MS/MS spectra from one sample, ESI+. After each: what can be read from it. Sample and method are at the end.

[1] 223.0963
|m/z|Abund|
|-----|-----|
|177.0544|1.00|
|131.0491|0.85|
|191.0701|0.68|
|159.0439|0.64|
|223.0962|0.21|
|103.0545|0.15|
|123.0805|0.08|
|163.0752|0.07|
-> C12H15O4+; most likely C12H14O4 as [M+H]+. No structure assigned. It comes off at 3.8 min.
Fragment ions: 223.0962 C12H15O4+ (precursor) | 191.0701 C11H11O3+ (loss of CH4O) | 177.0544 C10H9O3+ (loss of C2H6O) | 163.0752 C10H11O2+ (loss of C2H4O2) | 159.0439 C10H7O2+ (loss of C2H8O2) | 131.0491 C9H7O+ (loss of C3H8O3) | 123.0805 C8H11O+ | 103.0545 C8H7+
Ranked candidates for C12H14O4 [M+H]+: 0.06 dimethyl 2-benzylpropanedioate, COC(=O)C(Cc1ccccc1)C(=O)OC | 0.04 dimethyl 3,3a,6,6a-tetrahydropentalene-1,4-dicarboxylate, COC(=O)C1=CCC2C(C(=O)OC)=CCC12 | 0.90 not listed

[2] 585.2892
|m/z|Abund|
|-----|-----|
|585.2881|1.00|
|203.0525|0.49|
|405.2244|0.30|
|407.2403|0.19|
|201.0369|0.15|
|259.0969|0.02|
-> C27H46NaO12+; most likely C27H46O12 as [M+Na]+. No structure assigned. It comes off at 3.6 min.
Fragment ions: 585.2881 C27H46NaO12+ (precursor) | 407.2403 C21H36NaO6+ | 405.2244 C21H34NaO6+ | 259.0969 C15H15O4+ | 203.0525 C6H12NaO6+ | 201.0369 C6H10NaO6+

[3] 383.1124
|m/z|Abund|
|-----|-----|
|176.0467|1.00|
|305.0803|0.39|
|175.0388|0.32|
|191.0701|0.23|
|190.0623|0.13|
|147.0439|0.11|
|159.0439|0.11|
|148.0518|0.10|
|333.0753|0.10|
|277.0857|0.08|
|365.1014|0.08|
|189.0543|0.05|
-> The ion is C21H19O7+. It comes off at 3.9 min.
Fragment ions: 365.1014 C21H17O6+ (loss of H2O) | 333.0753 C20H13O5+ (loss of CH6O2) | 305.0803 C19H13O4+ (loss of C2H6O3) | 277.0857 C18H13O3+ | 191.0701 C11H11O3+ | 190.0623 C11H10O3+• | 189.0543 C11H9O3+ | 176.0467 C10H8O3+• | 175.0388 C10H7O3+ | 159.0439 C10H7O2+ | 148.0518 C9H8O2+• | 147.0439 C9H7O2+

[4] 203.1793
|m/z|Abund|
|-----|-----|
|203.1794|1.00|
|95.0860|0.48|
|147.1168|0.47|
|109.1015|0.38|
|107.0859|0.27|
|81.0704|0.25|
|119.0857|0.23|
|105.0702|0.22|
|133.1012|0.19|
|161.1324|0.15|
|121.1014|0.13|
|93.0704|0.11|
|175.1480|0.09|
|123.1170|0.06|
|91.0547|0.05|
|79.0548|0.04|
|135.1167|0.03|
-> The ion is C15H23+. It comes off at 3.6 min.
Fragment ions: 203.1794 C15H23+ (precursor) | 175.1480 C13H19+ (loss of C2H4) | 161.1324 C12H17+ (loss of C3H6) | 147.1168 C11H15+ (loss of C4H8) | 135.1167 C10H15+ (loss of C5H8) | 133.1012 C10H13+ (loss of C5H10) | 123.1170 C9H15+ (loss of C6H8) | 121.1014 C9H13+ (loss of C6H10) | 119.0857 C9H11+ (loss of C6H12) | 109.1015 C8H13+ (loss of C7H10) | 107.0859 C8H11+ (loss of C7H12) | 105.0702 C8H9+ (loss of C7H14) | 95.0860 C7H11+ | 93.0704 C7H9+ | 91.0547 C7H7+ | 81.0704 C6H9+ | 79.0548 C6H7+

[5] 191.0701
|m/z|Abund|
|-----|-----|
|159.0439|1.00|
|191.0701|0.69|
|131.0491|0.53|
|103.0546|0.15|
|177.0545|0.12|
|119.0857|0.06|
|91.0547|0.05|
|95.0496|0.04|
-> The ion is C11H11O3+. It comes off at 3.8 min.
Fragment ions: 191.0701 C11H11O3+ (precursor) | 177.0545 C10H9O3+ (loss of CH2) | 159.0439 C10H7O2+ (loss of CH4O) | 131.0491 C9H7O+ (loss of C2H4O2) | 119.0857 C9H11+ (loss of C2O3) | 103.0546 C8H7+ (loss of C3H4O3) | 95.0496 C6H7O+ (loss of C5H4O2) | 91.0547 C7H7+

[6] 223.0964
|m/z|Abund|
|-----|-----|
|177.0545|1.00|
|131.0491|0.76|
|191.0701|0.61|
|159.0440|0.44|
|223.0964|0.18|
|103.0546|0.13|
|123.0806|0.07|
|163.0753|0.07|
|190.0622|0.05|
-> C12H15O4+; most likely C12H14O4 as [M+H]+. No structure assigned. It comes off at 3.9 min.
Fragment ions: 223.0964 C12H15O4+ (precursor) | 191.0701 C11H11O3+ (loss of CH4O) | 177.0545 C10H9O3+ (loss of C2H6O) | 163.0753 C10H11O2+ (loss of C2H4O2) | 159.0440 C10H7O2+ (loss of C2H8O2) | 131.0491 C9H7O+ (loss of C3H8O3) | 123.0806 C8H11O+ | 103.0546 C8H7+
Ranked candidates for C12H14O4 [M+H]+: 0.06 dimethyl 2-benzylpropanedioate, COC(=O)C(Cc1ccccc1)C(=O)OC | 0.04 dimethyl 3,3a,6,6a-tetrahydropentalene-1,4-dicarboxylate, COC(=O)C1=CCC2C(C(=O)OC)=CCC12 | 0.90 not listed

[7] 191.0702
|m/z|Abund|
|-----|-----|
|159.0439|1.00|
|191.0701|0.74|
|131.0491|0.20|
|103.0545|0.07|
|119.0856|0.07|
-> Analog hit: Sinapyl alcohol | COc1cc(C=CCO)cc(OC)c1O | [M+H-H2O]+ | delta -2.0157 | -H2. That gives C11H11O3+. The formula is firmer than the structure. It comes off at 3.7 min.
Fragment ions: 191.0701 C11H11O3+ (precursor) | 159.0439 C10H7O2+ (loss of CH4O) | 131.0491 C9H7O+ (loss of C2H4O2) | 119.0856 C9H11+ (loss of C2O3) | 103.0545 C8H7+ (loss of C3H4O3)

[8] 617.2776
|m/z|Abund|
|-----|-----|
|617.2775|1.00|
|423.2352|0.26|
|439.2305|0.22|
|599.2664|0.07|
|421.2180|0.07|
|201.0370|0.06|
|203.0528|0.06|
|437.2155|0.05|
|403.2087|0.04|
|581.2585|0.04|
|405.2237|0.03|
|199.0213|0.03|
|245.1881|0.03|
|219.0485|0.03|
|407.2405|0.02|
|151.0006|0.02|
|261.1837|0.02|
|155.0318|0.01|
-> C27H46NaO14+; most likely C27H46O14 as [M+Na]+. No structure assigned. It comes off at 3.6 min.
Fragment ions: 617.2775 C27H46NaO14+ (precursor) | 599.2664 C27H44NaO13+ (loss of H2O) | 439.2305 C21H36NaO8+ | 437.2155 C21H34NaO8+ | 423.2352 C21H36NaO7+ | 407.2405 C21H36NaO6+ | 403.2087 C21H32NaO6+ | 261.1837 C15H26NaO2+ | 245.1881 C15H26NaO+ | 219.0485 C6H12NaO7+ | 203.0528 C6H12NaO6+ | 201.0370 C6H10NaO6+ | 199.0213 C6H8NaO6+ | 155.0318 C5H8NaO4+ | 151.0006 C5H4NaO4+

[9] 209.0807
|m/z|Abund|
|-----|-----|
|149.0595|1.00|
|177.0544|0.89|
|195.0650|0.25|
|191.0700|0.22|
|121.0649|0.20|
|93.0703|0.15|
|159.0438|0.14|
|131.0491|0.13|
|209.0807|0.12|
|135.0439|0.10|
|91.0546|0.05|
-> The ion is C11H13O4+. It comes off at 3.6 min.
Fragment ions: 209.0807 C11H13O4+ (precursor) | 195.0650 C10H11O4+ (loss of CH2) | 191.0700 C11H11O3+ (loss of H2O) | 177.0544 C10H9O3+ (loss of CH4O) | 159.0438 C10H7O2+ (loss of CH6O2) | 149.0595 C9H9O2+ (loss of C2H4O2) | 135.0439 C8H7O2+ (loss of C3H6O2) | 131.0491 C9H7O+ (loss of C2H6O3) | 121.0649 C8H9O+ (loss of C3H4O3) | 93.0703 C7H9+ | 91.0546 C7H7+

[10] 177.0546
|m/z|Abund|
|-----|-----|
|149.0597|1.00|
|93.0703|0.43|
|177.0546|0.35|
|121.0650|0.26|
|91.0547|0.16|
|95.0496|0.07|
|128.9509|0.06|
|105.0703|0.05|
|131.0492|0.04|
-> The ion is C10H9O3+. It comes off at 3.9 min.
Fragment ions: 177.0546 C10H9O3+ (precursor) | 149.0597 C9H9O2+ (loss of CO) | 131.0492 C9H7O+ (loss of CH2O2) | 121.0650 C8H9O+ (loss of C2O2) | 105.0703 C8H9+ (loss of C2O3) | 95.0496 C6H7O+ (loss of C4H2O2) | 93.0703 C7H9+ (loss of C3O3) | 91.0547 C7H7+ (loss of C3H2O3)

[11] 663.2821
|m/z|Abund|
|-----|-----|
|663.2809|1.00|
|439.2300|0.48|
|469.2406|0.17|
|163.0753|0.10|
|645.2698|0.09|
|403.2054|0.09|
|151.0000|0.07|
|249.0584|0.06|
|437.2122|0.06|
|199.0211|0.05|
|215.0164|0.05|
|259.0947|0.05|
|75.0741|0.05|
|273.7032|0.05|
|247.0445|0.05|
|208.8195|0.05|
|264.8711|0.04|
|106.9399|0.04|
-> C35H43ClF3N2O5+ fits the precursor and fragments; [M+H]+ of C35H42ClF3N2O5. Structure not assigned. It comes off at 3.7 min.
Fragment ions: 663.2809 C35H43ClF3N2O5+ (precursor) | 645.2698 C35H41ClF3N2O4+ (loss of H2O) | 439.2300 C24H33F2O5+ | 437.2122 C27H30FO4+ | 259.0947 C13H14F3O2+ | 249.0584 C13H11ClFN2+ | 247.0445 C10H10ClF2N2O+ | 215.0164 C6H6F3O5+ | 163.0753 C10H11O2+

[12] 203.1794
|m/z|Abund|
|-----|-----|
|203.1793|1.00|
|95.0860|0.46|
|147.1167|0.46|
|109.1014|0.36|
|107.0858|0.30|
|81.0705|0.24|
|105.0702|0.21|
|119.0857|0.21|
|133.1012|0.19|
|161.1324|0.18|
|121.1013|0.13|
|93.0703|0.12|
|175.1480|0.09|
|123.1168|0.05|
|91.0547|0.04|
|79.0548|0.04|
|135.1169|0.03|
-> The ion is C15H23+. It comes off at 4.0 min.
Fragment ions: 203.1793 C15H23+ (precursor) | 175.1480 C13H19+ (loss of C2H4) | 161.1324 C12H17+ (loss of C3H6) | 147.1167 C11H15+ (loss of C4H8) | 135.1169 C10H15+ (loss of C5H8) | 133.1012 C10H13+ (loss of C5H10) | 123.1168 C9H15+ (loss of C6H8) | 121.1013 C9H13+ (loss of C6H10) | 119.0857 C9H11+ (loss of C6H12) | 109.1014 C8H13+ (loss of C7H10) | 107.0858 C8H11+ (loss of C7H12) | 105.0702 C8H9+ (loss of C7H14) | 95.0860 C7H11+ | 93.0703 C7H9+ | 91.0547 C7H7+ | 81.0705 C6H9+ | 79.0548 C6H7+

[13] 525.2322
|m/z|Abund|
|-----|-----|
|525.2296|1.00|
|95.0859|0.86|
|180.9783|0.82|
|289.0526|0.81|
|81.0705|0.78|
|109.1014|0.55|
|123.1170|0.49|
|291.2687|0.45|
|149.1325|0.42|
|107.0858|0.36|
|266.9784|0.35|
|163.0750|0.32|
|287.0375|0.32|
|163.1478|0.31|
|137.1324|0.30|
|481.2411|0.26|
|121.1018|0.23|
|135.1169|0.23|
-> C24H38NaO11+; most likely C24H38O11 as [M+Na]+. No structure assigned. It comes off at 3.7 min.
Fragment ions: 525.2296 C24H38NaO11+ (precursor) | 481.2411 C23H38NaO9+ (loss of CO2) | 291.2687 C20H35O+ | 289.0526 C9H14NaO9+ | 287.0375 C9H12NaO9+ | 163.1478 C12H19+ | 163.0750 C10H11O2+ | 149.1325 C11H17+ | 137.1324 C10H17+ | 135.1169 C10H15+ | 123.1170 C9H15+ | 121.1018 C9H13+ | 109.1014 C8H13+ | 107.0858 C8H11+ | 95.0859 C7H11+ | 81.0705 C6H9+

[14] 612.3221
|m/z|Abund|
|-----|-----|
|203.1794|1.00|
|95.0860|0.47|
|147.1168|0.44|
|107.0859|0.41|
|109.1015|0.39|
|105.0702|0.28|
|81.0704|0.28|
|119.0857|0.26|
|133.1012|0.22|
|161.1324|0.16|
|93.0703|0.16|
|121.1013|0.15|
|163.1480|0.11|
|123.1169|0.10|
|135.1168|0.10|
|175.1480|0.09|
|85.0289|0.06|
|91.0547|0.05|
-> C27H50NO14+; most likely C27H46O14 as [M+NH4]+. No structure assigned. It comes off at 3.6 min.
Fragment ions: 203.1794 C15H23+ | 175.1480 C13H19+ | 163.1480 C12H19+ | 161.1324 C12H17+ | 147.1168 C11H15+ | 135.1168 C10H15+ | 133.1012 C10H13+ | 123.1169 C9H15+ | 121.1013 C9H13+ | 119.0857 C9H11+ | 109.1015 C8H13+ | 107.0859 C8H11+ | 105.0702 C8H9+ | 95.0860 C7H11+ | 93.0703 C7H9+ | 91.0547 C7H7+ | 85.0289 C4H5O2+ | 81.0704 C6H9+

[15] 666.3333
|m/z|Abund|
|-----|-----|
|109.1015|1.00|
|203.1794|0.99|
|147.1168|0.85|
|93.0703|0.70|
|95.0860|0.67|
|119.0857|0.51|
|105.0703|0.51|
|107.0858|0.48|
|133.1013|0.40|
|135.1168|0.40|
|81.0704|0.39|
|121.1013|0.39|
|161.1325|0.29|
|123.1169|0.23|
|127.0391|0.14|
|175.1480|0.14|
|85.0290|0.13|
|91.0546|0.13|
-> C30H52NO15+; most likely C30H48O15 as [M+NH4]+. No structure assigned. It comes off at 3.8 min.
Fragment ions: 203.1794 C15H23+ | 175.1480 C13H19+ | 161.1325 C12H17+ | 147.1168 C11H15+ | 135.1168 C10H15+ | 133.1013 C10H13+ | 127.0391 C6H7O3+ | 123.1169 C9H15+ | 121.1013 C9H13+ | 119.0857 C9H11+ | 109.1015 C8H13+ | 107.0858 C8H11+ | 105.0703 C8H9+ | 95.0860 C7H11+ | 93.0703 C7H9+ | 91.0546 C7H7+ | 85.0290 C4H5O2+ | 81.0704 C6H9+

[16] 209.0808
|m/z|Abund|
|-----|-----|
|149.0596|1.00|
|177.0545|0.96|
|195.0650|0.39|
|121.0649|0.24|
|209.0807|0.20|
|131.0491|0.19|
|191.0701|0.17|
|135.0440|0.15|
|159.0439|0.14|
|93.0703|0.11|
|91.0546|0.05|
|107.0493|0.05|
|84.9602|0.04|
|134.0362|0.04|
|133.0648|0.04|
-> The ion is C11H13O4+. It comes off at 3.9 min.
Fragment ions: 209.0807 C11H13O4+ (precursor) | 195.0650 C10H11O4+ (loss of CH2) | 191.0701 C11H11O3+ (loss of H2O) | 177.0545 C10H9O3+ (loss of CH4O) | 159.0439 C10H7O2+ (loss of CH6O2) | 149.0596 C9H9O2+ (loss of C2H4O2) | 135.0440 C8H7O2+ (loss of C3H6O2) | 133.0648 C9H9O+ (loss of C2H4O3) | 131.0491 C9H7O+ (loss of C2H6O3) | 121.0649 C8H9O+ (loss of C3H4O3) | 107.0493 C7H7O+ | 93.0703 C7H9+ | 91.0546 C7H7+

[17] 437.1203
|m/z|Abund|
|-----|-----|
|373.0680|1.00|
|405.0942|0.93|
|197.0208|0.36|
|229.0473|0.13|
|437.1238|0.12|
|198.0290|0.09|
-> The ion is C22H22NaO8+. It comes off at 3.9 min.
Fragment ions: 437.1238 C22H22NaO8+ (precursor) | 405.0942 C21H18NaO7+ (loss of CH4O) | 229.0473 C11H10NaO4+ | 197.0208 C10H6NaO3+

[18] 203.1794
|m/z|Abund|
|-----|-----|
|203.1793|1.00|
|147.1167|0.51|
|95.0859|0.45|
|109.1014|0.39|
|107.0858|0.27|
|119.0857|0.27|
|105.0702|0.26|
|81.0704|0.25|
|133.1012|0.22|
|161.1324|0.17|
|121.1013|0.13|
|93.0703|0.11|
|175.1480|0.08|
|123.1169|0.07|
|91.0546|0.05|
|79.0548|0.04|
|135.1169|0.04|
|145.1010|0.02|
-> The ion is C15H23+. It comes off at 3.7 min.
Fragment ions: 203.1793 C15H23+ (precursor) | 175.1480 C13H19+ (loss of C2H4) | 161.1324 C12H17+ (loss of C3H6) | 147.1167 C11H15+ (loss of C4H8) | 145.1010 C11H13+ (loss of C4H10) | 135.1169 C10H15+ (loss of C5H8) | 133.1012 C10H13+ (loss of C5H10) | 123.1169 C9H15+ (loss of C6H8) | 121.1013 C9H13+ (loss of C6H10) | 119.0857 C9H11+ (loss of C6H12) | 109.1014 C8H13+ (loss of C7H10) | 107.0858 C8H11+ (loss of C7H12) | 105.0702 C8H9+ (loss of C7H14) | 95.0859 C7H11+ | 93.0703 C7H9+ | 91.0546 C7H7+ | 81.0704 C6H9+ | 79.0548 C6H7+

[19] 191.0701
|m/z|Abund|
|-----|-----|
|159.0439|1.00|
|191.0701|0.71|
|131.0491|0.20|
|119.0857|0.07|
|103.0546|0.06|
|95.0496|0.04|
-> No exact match. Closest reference: Sinapyl alcohol, COc1cc(C=CCO)cc(OC)c1O ([M+H-H2O]+ 193.0859), shifted by -2.0157 (-H2). That gives C11H11O3+. The link is tentative. It comes off at 3.6 min.
Fragment ions: 191.0701 C11H11O3+ (precursor) | 159.0439 C10H7O2+ (loss of CH4O) | 131.0491 C9H7O+ (loss of C2H4O2) | 119.0857 C9H11+ (loss of C2O3) | 103.0546 C8H7+ (loss of C3H4O3) | 95.0496 C6H7O+ (loss of C5H4O2)

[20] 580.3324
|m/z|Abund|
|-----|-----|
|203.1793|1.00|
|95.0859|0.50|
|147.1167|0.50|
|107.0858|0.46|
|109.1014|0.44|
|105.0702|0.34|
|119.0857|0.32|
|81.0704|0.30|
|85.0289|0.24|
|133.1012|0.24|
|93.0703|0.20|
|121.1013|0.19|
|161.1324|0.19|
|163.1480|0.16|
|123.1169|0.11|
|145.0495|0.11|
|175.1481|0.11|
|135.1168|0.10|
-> C27H50NO12+; most likely C27H46O12 as [M+NH4]+. No structure assigned. Likely class: Prenol lipids. It comes off at 3.7 min.
Fragment ions: 203.1793 C15H23+ | 175.1481 C13H19+ | 163.1480 C12H19+ | 161.1324 C12H17+ | 147.1167 C11H15+ | 145.0495 C6H9O4+ | 135.1168 C10H15+ | 133.1012 C10H13+ | 123.1169 C9H15+ | 121.1013 C9H13+ | 119.0857 C9H11+ | 109.1014 C8H13+ | 107.0858 C8H11+ | 105.0702 C8H9+ | 95.0859 C7H11+ | 93.0703 C7H9+ | 85.0289 C4H5O2+ | 81.0704 C6H9+

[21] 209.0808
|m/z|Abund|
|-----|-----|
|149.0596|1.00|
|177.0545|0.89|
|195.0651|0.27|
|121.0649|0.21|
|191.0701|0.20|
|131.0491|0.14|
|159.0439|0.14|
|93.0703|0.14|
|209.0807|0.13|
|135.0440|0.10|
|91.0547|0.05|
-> The ion is C11H13O4+. It comes off at 3.7 min.
Fragment ions: 209.0807 C11H13O4+ (precursor) | 195.0651 C10H11O4+ (loss of CH2) | 191.0701 C11H11O3+ (loss of H2O) | 177.0545 C10H9O3+ (loss of CH4O) | 159.0439 C10H7O2+ (loss of CH6O2) | 149.0596 C9H9O2+ (loss of C2H4O2) | 135.0440 C8H7O2+ (loss of C3H6O2) | 131.0491 C9H7O+ (loss of C2H6O3) | 121.0649 C8H9O+ (loss of C3H4O3) | 93.0703 C7H9+ | 91.0547 C7H7+

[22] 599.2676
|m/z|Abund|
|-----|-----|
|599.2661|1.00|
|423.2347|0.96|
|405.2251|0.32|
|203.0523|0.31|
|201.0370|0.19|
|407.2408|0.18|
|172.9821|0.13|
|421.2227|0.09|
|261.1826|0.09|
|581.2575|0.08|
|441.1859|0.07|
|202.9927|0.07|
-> C27H44NaO13+; most likely C27H44O13 as [M+Na]+. No structure assigned. It comes off at 3.8 min.
Fragment ions: 599.2661 C27H44NaO13+ (precursor) | 581.2575 C27H42NaO12+ (loss of H2O) | 423.2347 C21H36NaO7+ | 421.2227 C23H33O7+ | 407.2408 C21H36NaO6+ | 405.2251 C21H34NaO6+ | 261.1826 C15H26NaO2+ | 203.0523 C6H12NaO6+ | 201.0370 C6H10NaO6+

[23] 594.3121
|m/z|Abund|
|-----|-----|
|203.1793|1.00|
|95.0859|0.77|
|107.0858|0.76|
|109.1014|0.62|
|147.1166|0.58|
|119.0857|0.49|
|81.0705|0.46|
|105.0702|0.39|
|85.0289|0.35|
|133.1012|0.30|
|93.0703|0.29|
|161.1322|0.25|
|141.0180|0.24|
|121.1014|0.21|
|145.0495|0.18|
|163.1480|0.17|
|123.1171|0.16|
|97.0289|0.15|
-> C27H48NO13+; most likely C27H44O13 as [M+NH4]+. No structure assigned. It comes off at 3.9 min.
Fragment ions: 203.1793 C15H23+ | 163.1480 C12H19+ | 161.1322 C12H17+ | 147.1166 C11H15+ | 145.0495 C6H9O4+ | 141.0180 C6H5O4+ | 133.1012 C10H13+ | 123.1171 C9H15+ | 121.1014 C9H13+ | 119.0857 C9H11+ | 109.1014 C8H13+ | 107.0858 C8H11+ | 105.0702 C8H9+ | 97.0289 C5H5O2+ | 95.0859 C7H11+ | 93.0703 C7H9+ | 85.0289 C4H5O2+ | 81.0705 C6H9+

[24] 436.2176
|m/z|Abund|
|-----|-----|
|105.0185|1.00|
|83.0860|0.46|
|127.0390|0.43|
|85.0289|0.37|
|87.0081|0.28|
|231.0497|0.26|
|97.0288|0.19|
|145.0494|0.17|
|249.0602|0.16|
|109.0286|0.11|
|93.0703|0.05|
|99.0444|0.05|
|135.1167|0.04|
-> C19H34NO10+; most likely C19H30O10 as [M+NH4]+. No structure assigned. It comes off at 3.7 min.
Fragment ions: 249.0602 C9H13O8+ | 231.0497 C9H11O7+ | 145.0494 C6H9O4+ | 135.1167 C10H15+ | 127.0390 C6H7O3+ | 109.0286 C6H5O2+ | 105.0185 C3H5O4+ | 99.0444 C5H7O2+ | 97.0288 C5H5O2+ | 93.0703 C7H9+ | 87.0081 C3H3O3+ | 85.0289 C4H5O2+ | 83.0860 C6H11+
Ranked candidates for C19H30O10 [M+NH4]+: 0.15 CC(C)C1=C(OC2OC(COC(=O)CC(=O)O)C(O)C(O)C2O)CC(C)(O)CC1 | 0.15 CC(C)C1=CC(OC2OC(COC(=O)CC(=O)O)C(O)C(O)C2O)C(C)(O)CC1 | 0.70 not listed

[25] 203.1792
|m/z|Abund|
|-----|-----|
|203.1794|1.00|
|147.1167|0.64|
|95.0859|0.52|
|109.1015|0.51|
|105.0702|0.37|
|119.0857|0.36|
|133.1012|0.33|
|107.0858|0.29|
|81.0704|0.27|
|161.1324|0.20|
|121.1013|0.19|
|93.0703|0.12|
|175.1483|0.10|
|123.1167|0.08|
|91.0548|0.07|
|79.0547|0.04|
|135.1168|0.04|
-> The ion is C15H23+. It comes off at 3.6 min.
Fragment ions: 203.1794 C15H23+ (precursor) | 175.1483 C13H19+ (loss of C2H4) | 161.1324 C12H17+ (loss of C3H6) | 147.1167 C11H15+ (loss of C4H8) | 135.1168 C10H15+ (loss of C5H8) | 133.1012 C10H13+ (loss of C5H10) | 123.1167 C9H15+ (loss of C6H8) | 121.1013 C9H13+ (loss of C6H10) | 119.0857 C9H11+ (loss of C6H12) | 109.1015 C8H13+ (loss of C7H10) | 107.0858 C8H11+ (loss of C7H12) | 105.0702 C8H9+ (loss of C7H14) | 95.0859 C7H11+ | 93.0703 C7H9+ | 91.0548 C7H7+ | 81.0704 C6H9+ | 79.0547 C6H7+

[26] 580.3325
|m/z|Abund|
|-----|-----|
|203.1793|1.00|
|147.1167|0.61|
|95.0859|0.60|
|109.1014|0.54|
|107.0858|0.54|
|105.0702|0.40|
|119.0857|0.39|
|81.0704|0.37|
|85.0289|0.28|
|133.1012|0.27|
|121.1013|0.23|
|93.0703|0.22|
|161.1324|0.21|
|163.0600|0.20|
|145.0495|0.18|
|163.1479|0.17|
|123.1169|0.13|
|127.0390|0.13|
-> C27H50NO12+; most likely C27H46O12 as [M+NH4]+. No structure assigned. Likely class: Prenol lipids. It comes off at 3.8 min.
Fragment ions: 203.1793 C15H23+ | 163.1479 C12H19+ | 163.0600 C6H11O5+ | 161.1324 C12H17+ | 147.1167 C11H15+ | 145.0495 C6H9O4+ | 133.1012 C10H13+ | 127.0390 C6H7O3+ | 123.1169 C9H15+ | 121.1013 C9H13+ | 119.0857 C9H11+ | 109.1014 C8H13+ | 107.0858 C8H11+ | 105.0702 C8H9+ | 95.0859 C7H11+ | 93.0703 C7H9+ | 85.0289 C4H5O2+ | 81.0704 C6H9+

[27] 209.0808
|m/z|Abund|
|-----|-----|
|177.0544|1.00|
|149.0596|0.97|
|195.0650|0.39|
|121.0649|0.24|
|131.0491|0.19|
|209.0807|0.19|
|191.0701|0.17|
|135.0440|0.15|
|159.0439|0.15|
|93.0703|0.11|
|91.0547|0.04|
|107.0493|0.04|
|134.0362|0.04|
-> The ion is C11H13O4+. It comes off at 3.8 min.
Fragment ions: 209.0807 C11H13O4+ (precursor) | 195.0650 C10H11O4+ (loss of CH2) | 191.0701 C11H11O3+ (loss of H2O) | 177.0544 C10H9O3+ (loss of CH4O) | 159.0439 C10H7O2+ (loss of CH6O2) | 149.0596 C9H9O2+ (loss of C2H4O2) | 135.0440 C8H7O2+ (loss of C3H6O2) | 131.0491 C9H7O+ (loss of C2H6O3) | 121.0649 C8H9O+ (loss of C3H4O3) | 107.0493 C7H7O+ | 93.0703 C7H9+ | 91.0547 C7H7+

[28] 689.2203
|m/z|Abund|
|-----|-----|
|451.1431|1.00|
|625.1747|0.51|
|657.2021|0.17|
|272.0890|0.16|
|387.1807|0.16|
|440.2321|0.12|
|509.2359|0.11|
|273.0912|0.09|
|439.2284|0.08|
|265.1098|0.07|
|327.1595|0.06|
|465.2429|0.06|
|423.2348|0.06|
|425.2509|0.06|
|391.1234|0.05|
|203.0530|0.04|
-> No annotation. It comes off at 3.5 min.

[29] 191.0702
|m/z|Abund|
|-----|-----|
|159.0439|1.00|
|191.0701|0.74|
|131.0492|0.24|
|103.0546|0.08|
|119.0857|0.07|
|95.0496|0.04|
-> The ion is C11H11O3+. May be an in-source fragment. It comes off at 3.9 min.
Fragment ions: 191.0701 C11H11O3+ (precursor) | 159.0439 C10H7O2+ (loss of CH4O) | 131.0492 C9H7O+ (loss of C2H4O2) | 119.0857 C9H11+ (loss of C2O3) | 103.0546 C8H7+ (loss of C3H4O3) | 95.0496 C6H7O+ (loss of C5H4O2)

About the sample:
Species: Stachytarpheta cayennensis
MS platform: Q Exactive
This injection: material: plant; latitude and longitude as deposited: 21.64 N, 158.06 W; method: C18 reverse phase, positive mode, Q Exactive; extract: methanol-water (4:1)
Data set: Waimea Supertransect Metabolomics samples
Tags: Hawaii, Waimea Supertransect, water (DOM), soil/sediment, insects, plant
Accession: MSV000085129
